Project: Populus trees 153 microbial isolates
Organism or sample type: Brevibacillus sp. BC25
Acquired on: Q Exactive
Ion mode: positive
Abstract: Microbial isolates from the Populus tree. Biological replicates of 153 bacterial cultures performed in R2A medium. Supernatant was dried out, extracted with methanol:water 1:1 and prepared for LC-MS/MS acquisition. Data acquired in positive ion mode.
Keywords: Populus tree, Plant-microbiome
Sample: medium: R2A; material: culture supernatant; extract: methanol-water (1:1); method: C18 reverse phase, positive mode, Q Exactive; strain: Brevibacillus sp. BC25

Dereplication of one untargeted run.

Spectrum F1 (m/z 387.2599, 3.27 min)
very strong: 143.1180 [C7H15N2O+], 171.1129 [C8H15N2O2+], 217.1549 [C10H21N2O3+ (loss of C8H14N2O2)]. strong: 270.1814 [C13H24N3O3+ (loss of C5H11NO2)]. medium: 116.0707 [C5H10NO2+], 171.1493 [C9H19N2O+], 199.1441 [C10H19N2O2+ (loss of C8H16N2O3)], 218.1585, 225.1599 [C12H21N2O2+ (loss of C6H14N2O3)]. weak: 118.0863.
Result: C18H35N4O5+; most likely C18H34N4O5 as [M+H]+. No structure assigned. Likely class: Polypeptides.
Ranked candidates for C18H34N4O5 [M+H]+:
CC(N)C(=O)NC(C(=O)NC(C(=O)NC(C(=O)O)C(C)C)C(C)C)C(C)C (in silico): 16%
other: 84%

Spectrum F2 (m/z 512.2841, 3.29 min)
very strong: 512.2850 [C25H39N5NaO5+ (precursor)]. medium: 174.0552 [C10H8NO2+], 202.0499 [C11H8NO3+], 415.2321 [C20H32N4NaO4+ (loss of C5H7NO)]. weak: 116.0706 [C5H10NO2+], 132.1021 [C6H14NO2+], 172.0430, 287.1392 [C16H19N2O3+], 341.0629, 494.2750 [C25H37N5NaO4+ (loss of H2O)].
Result: C25H39N5NaO5+; most likely C25H39N5O5 as [M+Na]+. No structure assigned. Another ion of the same compound would help confirm this.

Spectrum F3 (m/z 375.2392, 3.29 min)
very strong: 210.1602 [C11H20N3O+ (loss of C9H11NO2)], 217.1338 [C13H17N2O+ (loss of C7H14N2O2)], 340.2023 [C20H26N3O2+ (loss of H2O + NH3)], 357.2289 [C20H29N4O2+ (loss of H2O)], 358.2128 [C20H28N3O3+ (loss of NH3)]. strong: 115.0867 [C5H11N2O+], 120.0809, 312.2072 [C19H26N3O+ (loss of CH5NO2)], 347.2445 [C19H31N4O2+ (loss of CO)], 375.2394 [C20H31N4O3+ (precursor)].
Result: The ion is C20H31N4O3+. Likely class: Carboxylic acids and derivatives.

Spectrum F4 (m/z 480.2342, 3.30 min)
very strong: 210.0914 [C14H12NO+], 240.1020 [C15H14NO2+], 258.1126 [C15H16NO3+], 301.1548 [C17H21N2O3+ (loss of C6H13NO5)], 426.2025 [C23H28N3O5+ (loss of 3 H2O)], 444.2131 [C23H30N3O6+ (loss of 2 H2O)]. strong: 276.1232 [C15H18NO4+], 379.1655 [C22H23N2O4+ (loss of CH11NO4)], 396.1921 [C22H26N3O4+ (loss of CH8O4)], 445.1936.
Result: C23H34N3O8+; most likely C23H33N3O8 as [M+H]+. No structure assigned. Likely class: Carboxylic acids and derivatives.

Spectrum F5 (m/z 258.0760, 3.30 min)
very strong: 230.0814 [C13H12NO3+ (loss of CO)], 258.0763 [C14H12NO4+ (precursor)]. strong: 212.0707 [C13H10NO2+ (loss of CH2O2)]. medium: 116.0707, 183.1493, 211.1443. weak: 166.0653 [C12H8N+ (loss of C2H4O4)], 185.0599 [C12H9O2+ (loss of C2H3NO2)], 194.0602 [C13H8NO+ (loss of CH2O2 + H2O)], 231.0847.
Result: C14H12NO4+; most likely C14H11NO4 as [M+H]+. No structure assigned.

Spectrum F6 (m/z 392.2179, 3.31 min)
very strong: 200.0920 [C9H14NO4+ (loss of C11H16N2O)], 233.1288 [C13H17N2O2+ (loss of C7H13NO3)], 392.2167 [C20H30N3O5+ (precursor)]. strong: 116.0707 [C5H10NO2+], 120.0809, 149.0235 [C8H5O3+], 154.0865 [C8H12NO2+], 182.0813 [C9H12NO3+], 228.0870 [C10H14NO5+ (loss of C10H16N2)]. medium: 295.1637.
Result: C20H30N3O5+; most likely C20H29N3O5 as [M+H]+. No structure assigned.

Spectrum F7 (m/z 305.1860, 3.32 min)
very strong: 192.1021 [C11H14NO2+ (loss of C6H11NO)]. strong: 146.0966 [C10H12N+ (loss of C7H13NO3)], 305.1862 [C17H25N2O3+ (precursor)]. medium: 112.1122 [C7H14N+ (loss of C10H11NO3)], 116.0707 [C5H10NO2+ (loss of C12H15NO)], 120.0809, 193.1055. weak: 249.1237, 259.1808.
Result: C17H25N2O3+; most likely C17H24N2O3 as [M+H]+. No structure assigned. Likely class: Carboxylic acids and derivatives.

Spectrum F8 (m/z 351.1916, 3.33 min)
very strong: 158.1178 [C8H16NO2+ (loss of C10H11NO3)]. medium: 116.0707 [C5H10NO2+], 120.0809, 128.1071 [C7H14NO+], 159.1212, 166.0865 [C9H12NO2+ (loss of C9H15NO3)], 192.1020 [C11H14NO2+ (loss of C7H13NO3)], 220.0970 [C12H14NO3+ (loss of C6H13NO2)], 333.1813 [C18H25N2O4+ (loss of H2O)]. weak: 140.1071.
Result: C18H27N2O5+; most likely C18H26N2O5 as [M+H]+. No structure assigned. Likely class: Carboxylic acids and derivatives.
Ranked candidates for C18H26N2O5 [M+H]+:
CC(C)CC(NC(C)C(=O)NC(Cc1ccccc1)C(=O)O)C(=O)O: 39%
CC(C)CC(NC(C)C(=O)O)C(=O)NC(Cc1ccccc1)C(=O)O: 17%
other: 44%

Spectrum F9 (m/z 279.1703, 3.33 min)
very strong: 120.0809, 166.0865 [C9H12NO2+ (loss of C6H11NO)]. strong: 279.1708 [C15H23N2O3+ (precursor)]. medium: 167.0898, 216.1023 [C13H14NO2+ (loss of C2H9NO)], 233.1652 [C14H21N2O+ (loss of CH2O2)]. weak: 121.0843, 132.1020, 149.0235, 231.1133.
Result: The ion is C15H23N2O3+. Likely class: Carboxylic acids and derivatives.

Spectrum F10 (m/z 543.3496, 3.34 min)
very strong: 256.1658 [C12H22N3O3+]. strong: 143.1180 [C7H15N2O+], 171.1129 [C8H15N2O2+], 185.1286 [C9H17N2O2+], 189.1235 [C8H17N2O3+], 242.1501 [C11H20N3O3+], 327.2032 [C15H27N4O4+], 327.2393 [C16H31N4O3+], 355.2343 [C17H31N4O4+ (loss of C8H16N2O3)]. medium: 157.1338 [C8H17N2O+].
Result: C25H47N6O7+; most likely C25H46N6O7 as [M+H]+. No structure assigned. Likely class: Polypeptides.

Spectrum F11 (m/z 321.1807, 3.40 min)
very strong: 120.0809. strong: 279.1706 [C15H23N2O3+ (loss of C2H2O)]. medium: 121.0842, 128.1071 [C7H14NO+ (loss of C10H11NO3)], 132.1020 [C6H14NO2+ (loss of C11H11NO2)], 233.1650 [C14H21N2O+ (loss of C3H4O3)], 275.1140, 280.1743. weak: 175.0755, 321.1818 [C17H25N2O4+ (precursor)].
Result: C17H25N2O4+; most likely C17H24N2O4 as [M+H]+. No structure assigned. Likely class: Carboxylic acids and derivatives.
Ranked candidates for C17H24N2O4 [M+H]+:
CC(=O)N(C(=O)C(N)Cc1ccccc1)C(CC(C)C)C(=O)O (in silico): 16%
CC(=O)NC(Cc1ccccc1)C(=O)NC(CC(C)C)C(=O)O: 14%
CC(=O)NC(CC(C)C)C(=O)NC(Cc1ccccc1)C(=O)O: 10%
other: 60%

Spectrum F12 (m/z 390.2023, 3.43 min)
very strong: 231.1131 [C13H15N2O2+ (loss of C7H13NO3)], 301.1550 [C17H21N2O3+ (loss of C3H7NO2)]. strong: 130.0653 [C9H8N+], 132.0809 [C9H10N+], 144.0810 [C10H10N+], 186.0915 [C12H12NO+]. medium: 116.0707 [C5H10NO2+], 170.0602 [C11H8NO+], 302.1585, 354.1817 [C20H24N3O3+ (loss of 2 H2O)].
Result: C20H28N3O5+; most likely C20H27N3O5 as [M+H]+. No structure assigned. Likely class: Carboxylic acids and derivatives.

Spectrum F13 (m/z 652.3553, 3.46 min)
very strong: 116.0707 [C5H10NO2+], 120.0809, 209.1287 [C11H17N2O2+], 261.1601 [C15H21N2O2+], 263.1393 [C14H19N2O3+], 301.1550 [C17H21N2O3+], 356.1974 [C20H26N3O3+], 616.3349 [C31H46N5O8+ (loss of 2 H2O)]. strong: 157.0974 [C7H13N2O2+], 490.3030 [C25H40N5O5+ (loss of C6H10O5)].
Result: C31H50N5O10+; most likely C31H49N5O10 as [M+H]+. No structure assigned.

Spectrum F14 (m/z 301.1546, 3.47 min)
very strong: 144.0809 [C10H10N+ (loss of C7H11NO3)]. strong: 130.0653 [C9H8N+ (loss of C8H13NO3)], 170.0602 [C11H8NO+ (loss of C6H13NO2)], 301.1550 [C17H21N2O3+ (precursor)]. medium: 130.0864 [C6H12NO2+ (loss of C11H9NO)], 145.0842, 259.1445 [C15H19N2O2+ (loss of C2H2O)], 273.1600 [C16H21N2O2+ (loss of CO)]. weak: 188.0707, 255.1494.
Result: The ion is C17H21N2O3+.

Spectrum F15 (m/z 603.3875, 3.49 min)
very strong: 417.2500 [C22H33N4O4+ (loss of C9H18N2O2)]. strong: 116.0707 [C5H10NO2+], 129.1023 [C6H13N2O+], 228.1710 [C11H22N3O2+], 261.1601 [C15H21N2O2+], 389.2551 [C21H33N4O3+], 488.3237 [C26H42N5O4+ (loss of C5H9NO2)], 603.3872 [C31H51N6O6+ (precursor)]. medium: 233.1652 [C14H21N2O+], 341.2553 [C17H33N4O3+].
Result: C31H51N6O6+; most likely C31H50N6O6 as [M+H]+. No structure assigned. Likely class: Polypeptides.

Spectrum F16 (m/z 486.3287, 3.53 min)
very strong: 171.1131 [C8H15N2O2+], 270.1816 [C13H24N3O3+]. strong: 116.0708 [C5H10NO2+], 171.1494 [C9H19N2O+], 199.1443 [C10H19N2O2+], 217.1551 [C10H21N2O3+], 225.1602 [C12H21N2O2+], 341.2552 [C17H33N4O3+ (loss of C6H11NO3)], 369.2506 [C18H33N4O4+ (loss of C5H11NO2)]. medium: 316.2239 [C15H30N3O4+ (loss of C8H14N2O2)].
Result: C23H44N5O6+; most likely C23H43N5O6 as [M+H]+. No structure assigned.

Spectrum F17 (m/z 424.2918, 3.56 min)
very strong: 240.1346 [C11H18N3O3+ (loss of C10H20N2O)], 325.2238 [C16H29N4O3+ (loss of C5H9NO)], 353.2188 [C17H29N4O4+ (loss of C4H9N)]. strong: 116.0707 [C5H10NO2+], 293.1975 [C15H25N4O2+ (loss of C6H13NO2)], 294.1818 [C15H24N3O3+ (loss of C6H14N2O)], 424.2923 [C21H38N5O4+ (precursor)]. medium: 115.0867 [C5H11N2O+], 120.0809, 354.2220.
Result: C21H38N5O4+; most likely C21H37N5O4 as [M+H]+. No structure assigned. Likely class: Carboxylic acids and derivatives.

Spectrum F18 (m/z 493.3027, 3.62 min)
very strong: 136.0759 [C8H10NO+], 171.1494 [C9H19N2O+], 295.1657 [C15H23N2O4+ (loss of C10H18N2O2)]. strong: 199.1443 [C10H19N2O2+]. medium: 133.0861, 235.1445 [C13H19N2O2+], 249.1601 [C14H21N2O2+], 263.1395 [C14H19N2O3+], 278.1391 [C15H20NO4+], 296.1692.
Result: C25H41N4O6+; most likely C25H40N4O6 as [M+H]+. No structure assigned.

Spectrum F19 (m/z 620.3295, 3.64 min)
very strong: 200.0919 [C9H14NO4+], 211.1444 [C11H19N2O2+], 358.2145 [C22H30O4+•], 505.2664 [C25H37N4O7+ (loss of C5H9NO2)]. strong: 183.1495 [C10H19N2O+], 263.1393 [C14H19N2O3+], 386.2077 [C21H28N3O4+], 473.2764, 487.2558 [C25H35N4O6+ (loss of C5H11NO3)], 620.3301 [C30H46N5O9+ (precursor)].
Result: C30H46N5O9+; most likely C30H45N5O9 as [M+H]+. No structure assigned.

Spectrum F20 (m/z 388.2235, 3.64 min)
very strong: 229.1339 [C14H17N2O+ (loss of C7H13NO3)], 301.1551 [C17H21N2O3+ (loss of C4H9NO)]. strong: 130.0653 [C9H8N+], 132.1020 [C6H14NO2+], 144.0810 [C10H10N+]. medium: 116.0707 [C5H10NO2+], 211.1233 [C14H15N2+ (loss of C7H15NO4)], 257.1500 [C12H21N2O4+ (loss of C9H9N)], 302.1585, 388.2241 [C21H30N3O4+ (precursor)].
Result: C21H30N3O4+; most likely C21H29N3O4 as [M+H]+. No structure assigned.
